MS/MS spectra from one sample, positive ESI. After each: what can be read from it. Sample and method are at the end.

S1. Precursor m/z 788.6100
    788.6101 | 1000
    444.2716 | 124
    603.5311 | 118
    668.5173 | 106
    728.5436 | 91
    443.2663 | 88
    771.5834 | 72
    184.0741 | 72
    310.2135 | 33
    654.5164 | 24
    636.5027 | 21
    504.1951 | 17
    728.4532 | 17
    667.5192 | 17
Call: Lipid: PC 36:1 (C44H86NO8P, [M+H]+). RT = 3.2 min.
Assigned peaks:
  184.0741 = C5H15NO4P+
  310.2135 = C14H33NO4P+
  444.2716 = C19H43NO8P+
  603.5311 = C39H71O4+
  668.5173 = C39H73O6P+•
  788.6101 = C44H87NO8P+ precursor

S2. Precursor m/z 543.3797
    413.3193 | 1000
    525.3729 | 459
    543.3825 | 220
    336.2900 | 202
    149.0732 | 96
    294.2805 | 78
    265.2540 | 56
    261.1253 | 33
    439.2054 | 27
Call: Ion C29H55N2O5S+, likely [M+H]+ of C29H54N2O5S; structure open. RT = 3.4 min.
Ranked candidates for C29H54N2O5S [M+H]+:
  CCCCCCCCC=CCCCCCCCC(=O)SCCNC(=O)CCNC(=O)C(O)C(C)(C)CO (in silico) (17%)
  none of these (83%)
Assigned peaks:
  265.2540 = C18H33O+
  294.2805 = C19H36NO+
  336.2900 = C21H38NO2+
  525.3729 = C29H53N2O4S+ loss of H2O
  543.3825 = C29H55N2O5S+ precursor

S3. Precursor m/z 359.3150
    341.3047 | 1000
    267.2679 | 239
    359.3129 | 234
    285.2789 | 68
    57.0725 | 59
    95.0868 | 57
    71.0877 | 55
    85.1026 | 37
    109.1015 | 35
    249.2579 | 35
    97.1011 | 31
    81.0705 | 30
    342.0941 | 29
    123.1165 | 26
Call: [M+H]+ of C21H42O4. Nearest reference: MG 18:0; the fit is partial. RT = 3.6 min.
Assigned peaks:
  81.0705 = C6H9+
  95.0868 = C7H11+
  97.1011 = C7H13+
  109.1015 = C8H13+
  123.1165 = C9H15+
  249.2579 = C18H33+
  267.2679 = C18H35O+ loss of C3H8O3
  285.2789 = C18H37O2+ loss of C3H6O2
  341.3047 = C21H41O3+ loss of H2O
  359.3129 = C21H43O4+ precursor

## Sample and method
Species: Mus musculus
Genotype: wild type
Strain: BKS (C57BLKS/J)
Treatment: control diet
Material: sciatic nerve
Method: QTOF positive mode
Time: 36 weeks of age
Dataset: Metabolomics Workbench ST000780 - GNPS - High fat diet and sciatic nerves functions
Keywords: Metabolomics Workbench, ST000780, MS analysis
